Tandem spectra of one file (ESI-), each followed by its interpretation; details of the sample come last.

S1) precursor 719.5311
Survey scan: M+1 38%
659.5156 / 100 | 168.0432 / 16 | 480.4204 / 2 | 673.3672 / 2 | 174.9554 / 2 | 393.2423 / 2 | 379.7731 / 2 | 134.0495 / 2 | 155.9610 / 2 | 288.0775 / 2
Lipid: SM 32:1;O2 (C37H75N2O6P, [M+HCOO]-). Only the total of carbons and double bonds is known. Observed at 322 s. Energy setting: 35.

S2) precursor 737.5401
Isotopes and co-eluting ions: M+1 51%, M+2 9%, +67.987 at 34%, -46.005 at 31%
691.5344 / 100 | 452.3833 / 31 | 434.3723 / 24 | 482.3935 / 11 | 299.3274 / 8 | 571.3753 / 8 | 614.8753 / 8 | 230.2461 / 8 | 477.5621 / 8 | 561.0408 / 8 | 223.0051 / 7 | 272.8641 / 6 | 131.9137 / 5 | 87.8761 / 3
Composition C40H73N4O8-; not identified further. (p = 0.95). Observed at 266 s. Energy setting: 35.
Fragment ions: 434.3723 = C26H48N3O2-; 452.3833 = C26H50N3O3-; 482.3935 = C27H52N3O4-; 691.5344 = C39H71N4O6- (loss of CH2O2)

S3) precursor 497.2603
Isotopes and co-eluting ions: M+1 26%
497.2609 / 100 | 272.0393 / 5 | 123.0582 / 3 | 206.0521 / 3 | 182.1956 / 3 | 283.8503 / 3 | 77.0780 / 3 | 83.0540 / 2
Ion C32H34FN2O2-; neutral C32H35FN2O2, RDBE 16; structure open. Observed at 327 s. Energy setting: 35.
Fragment ions: 77.0780 = C4H10F-; 123.0582 = C3H8FN2O2-; 497.2609 = C32H34FN2O2- (precursor)

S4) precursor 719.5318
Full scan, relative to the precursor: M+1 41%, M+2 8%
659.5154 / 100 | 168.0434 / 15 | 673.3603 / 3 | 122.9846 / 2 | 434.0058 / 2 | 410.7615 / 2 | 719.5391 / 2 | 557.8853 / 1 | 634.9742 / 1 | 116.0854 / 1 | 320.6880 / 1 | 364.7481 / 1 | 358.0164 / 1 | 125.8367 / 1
Lipid: SM 32:1;O2 (C37H75N2O6P, [M+HCOO]-). Observed at 315 s. Energy setting: 35.

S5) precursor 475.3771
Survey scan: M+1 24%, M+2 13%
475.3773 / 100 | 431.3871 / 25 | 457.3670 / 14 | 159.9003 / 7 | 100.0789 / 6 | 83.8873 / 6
Composition C30H51O4-; not identified further. (p = 0.91). Observed at 304 s. Energy setting: 35.
Ranked candidates for C30H52O4 [M-H]-: CCC(CCC(C)C1CCC2C3C(CCC12C)C1(C)CCCCC1CC3(O)O)C(C)CC(=O)O (9%); CC(C)CCCC(C)C1CCC2(C)C3CCC(C(C)(C)C(=O)O)C(C)(CC(=O)O)C3CCC12C (6%); CCC(CCC(C)C1CCC2C3C(O)CC4CC(O)CCC4(C)C3CCC12C)C(C)CC(=O)O (3%); something else (82%)
Fragment ions: 431.3871 = C29H51O2- (loss of CO2); 457.3670 = C30H49O3- (loss of H2O); 475.3773 = C30H51O4- (precursor)

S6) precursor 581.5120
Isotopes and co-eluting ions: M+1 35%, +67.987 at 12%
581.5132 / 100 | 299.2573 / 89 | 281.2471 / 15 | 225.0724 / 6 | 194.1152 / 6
C36H69O5-; most likely C36H70O5 as [M-H]-. No structure assigned. (p = 0.91). Observed at 283 s. Energy setting: 35.
Ranked candidates for C36H70O5 [M-H]-: 12-(12-hydroxyoctadecanoyloxy)octadecanoic acid, CCCCCCC(O)CCCCCCCCCCC(=O)OC(CCCCCC)CCCCCCCCCCC(=O)O (28%); 12-(7-hydroxyoctadecanoyloxy)octadecanoic acid, CCCCCCCCCCCC(O)CCCCCC(=O)OC(CCCCCC)CCCCCCCCCCC(=O)O (25%); 4-(12-hydroxyoctadecanoyloxy)octadecanoic acid, CCCCCCCCCCCCCCC(CCC(=O)O)OC(=O)CCCCCCCCCCC(O)CCCCCC (7%); 2-(12-hydroxyoctadecanoyloxy)octadecanoic acid, CCCCCCCCCCCCCCCCC(OC(=O)CCCCCCCCCCC(O)CCCCCC)C(=O)O (6%); 17-(17-carboxyheptadecan-2-yloxy)octadecanoic acid, CC(CCCCCCCCCCCCCCCC(=O)O)OC(C)CCCCCCCCCCCCCCCC(=O)O (4%); something else (30%)
Fragment ions: 281.2471 = C18H33O2-; 299.2573 = C18H35O3-; 581.5132 = C36H69O5- (precursor)

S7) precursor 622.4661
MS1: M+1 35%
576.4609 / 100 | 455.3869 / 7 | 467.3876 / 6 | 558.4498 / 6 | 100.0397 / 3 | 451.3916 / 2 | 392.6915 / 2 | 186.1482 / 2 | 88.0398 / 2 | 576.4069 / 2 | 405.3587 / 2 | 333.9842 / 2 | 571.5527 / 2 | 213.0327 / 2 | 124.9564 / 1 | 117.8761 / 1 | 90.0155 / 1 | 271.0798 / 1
Composition C36H64NO7-; not identified further. (p = 0.99). Observed at 323 s. Energy setting: 35.
Fragment ions: 455.3869 = C31H51O2-; 558.4498 = C35H60NO4- (loss of CH2O2 + H2O); 576.4609 = C35H62NO5- (loss of CH2O2)

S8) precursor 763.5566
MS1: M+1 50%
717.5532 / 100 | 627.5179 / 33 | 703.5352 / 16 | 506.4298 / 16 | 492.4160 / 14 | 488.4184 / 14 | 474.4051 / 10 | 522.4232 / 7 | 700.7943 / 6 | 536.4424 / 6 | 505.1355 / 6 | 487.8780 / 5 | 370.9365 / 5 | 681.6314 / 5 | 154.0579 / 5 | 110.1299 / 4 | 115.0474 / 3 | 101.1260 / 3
Composition C40H80N2O9P-; not identified further. (p = 0.95). Observed at 290 s. Energy setting: 35.
Fragment ions: 474.4051 = C27H57NO3P-; 492.4160 = C27H59NO4P-; 506.4298 = C28H61NO4P-; 536.4424 = C29H63NO5P-; 703.5352 = C38H76N2O7P- (loss of C2H4O2); 717.5532 = C39H78N2O7P- (loss of CH2O2)

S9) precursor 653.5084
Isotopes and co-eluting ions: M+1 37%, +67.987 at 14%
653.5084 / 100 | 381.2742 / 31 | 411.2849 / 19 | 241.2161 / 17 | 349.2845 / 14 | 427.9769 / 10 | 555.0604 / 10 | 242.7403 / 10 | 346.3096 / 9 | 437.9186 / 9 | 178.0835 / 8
C37H69N2O7-; most likely C37H70N2O7 as [M-H]-. No structure assigned. Likely class: Carboxylic acids and derivatives. (p = 0.92). Observed at 298 s. Energy setting: 35.
Ranked candidates for C37H70N2O7 [M-H]-: CC(C)CCCCCCCCCCCC(=O)OC(CCCCCCCCCCCC(C)C)CC(=O)NCC(=O)NC(CO)C(=O)O (26%); NAGlySer 15:0/17:0, CCCCCCCCCCCCCCC(=O)OC(CCCCCCCC)CCCCCCCC(=O)NCC(=O)NC(CO)C(=O)O (12%); something else (62%)
Fragment ions: 241.2161 = C15H29O2-; 346.3096 = C23H40NO-; 349.2845 = C21H37N2O2-; 381.2742 = C21H37N2O4-; 411.2849 = C22H39N2O5-; 653.5084 = C37H69N2O7- (precursor)

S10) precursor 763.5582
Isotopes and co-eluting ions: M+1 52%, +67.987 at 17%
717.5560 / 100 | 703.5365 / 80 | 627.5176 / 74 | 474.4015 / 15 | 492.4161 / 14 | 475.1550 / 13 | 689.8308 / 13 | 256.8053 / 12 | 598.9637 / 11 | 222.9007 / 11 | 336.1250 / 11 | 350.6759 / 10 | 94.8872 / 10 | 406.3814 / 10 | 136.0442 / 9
Composition C40H80N2O9P-; not identified further. (p = 0.95). Observed at 287 s. Energy setting: 35.
Fragment ions: 492.4161 = C27H59NO4P-; 703.5365 = C38H76N2O7P- (loss of C2H4O2); 717.5560 = C39H78N2O7P- (loss of CH2O2)

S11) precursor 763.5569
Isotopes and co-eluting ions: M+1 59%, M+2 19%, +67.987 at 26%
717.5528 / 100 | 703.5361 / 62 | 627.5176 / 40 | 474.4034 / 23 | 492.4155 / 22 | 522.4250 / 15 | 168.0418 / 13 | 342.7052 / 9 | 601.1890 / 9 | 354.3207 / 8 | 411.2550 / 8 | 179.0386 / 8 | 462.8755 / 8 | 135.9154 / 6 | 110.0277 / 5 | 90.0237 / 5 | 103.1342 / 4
Composition C40H80N2O9P-; not identified further. (p = 0.95). Observed at 283 s. Energy setting: 35.
Fragment ions: 168.0418 = C4H11NO4P-; 474.4034 = C27H57NO3P-; 492.4155 = C27H59NO4P-; 522.4250 = C28H61NO5P-; 703.5361 = C38H76N2O7P- (loss of C2H4O2); 717.5528 = C39H78N2O7P- (loss of CH2O2)

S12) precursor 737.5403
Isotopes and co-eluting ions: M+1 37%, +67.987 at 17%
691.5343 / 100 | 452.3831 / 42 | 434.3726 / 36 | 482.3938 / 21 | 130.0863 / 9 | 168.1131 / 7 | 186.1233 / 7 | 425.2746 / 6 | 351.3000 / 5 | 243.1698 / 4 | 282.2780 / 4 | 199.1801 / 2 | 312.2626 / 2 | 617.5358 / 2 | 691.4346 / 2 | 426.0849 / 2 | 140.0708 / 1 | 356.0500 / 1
Composition C40H73N4O8-; not identified further. (p = 0.95). Observed at 263 s. Energy setting: 35.
Fragment ions: 130.0863 = C6H12NO2-; 168.1131 = C8H14N3O-; 186.1233 = C8H16N3O2-; 243.1698 = C12H23N2O3-; 351.3000 = C21H39N2O2-; 425.2746 = C21H37N4O5-; 434.3726 = C26H48N3O2-; 452.3831 = C26H50N3O3-; 691.5343 = C39H71N4O6- (loss of CH2O2)

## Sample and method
Source: Homo sapiens
Acquired on: Obitrap ID-X Tribrid
Sample metadata: clinical group: deceased body donor; decomposition stage: Skeletonised; material: tibial bone; method: HILIC, negative ESI, metabolomics; time: 834 days post-mortem
Study: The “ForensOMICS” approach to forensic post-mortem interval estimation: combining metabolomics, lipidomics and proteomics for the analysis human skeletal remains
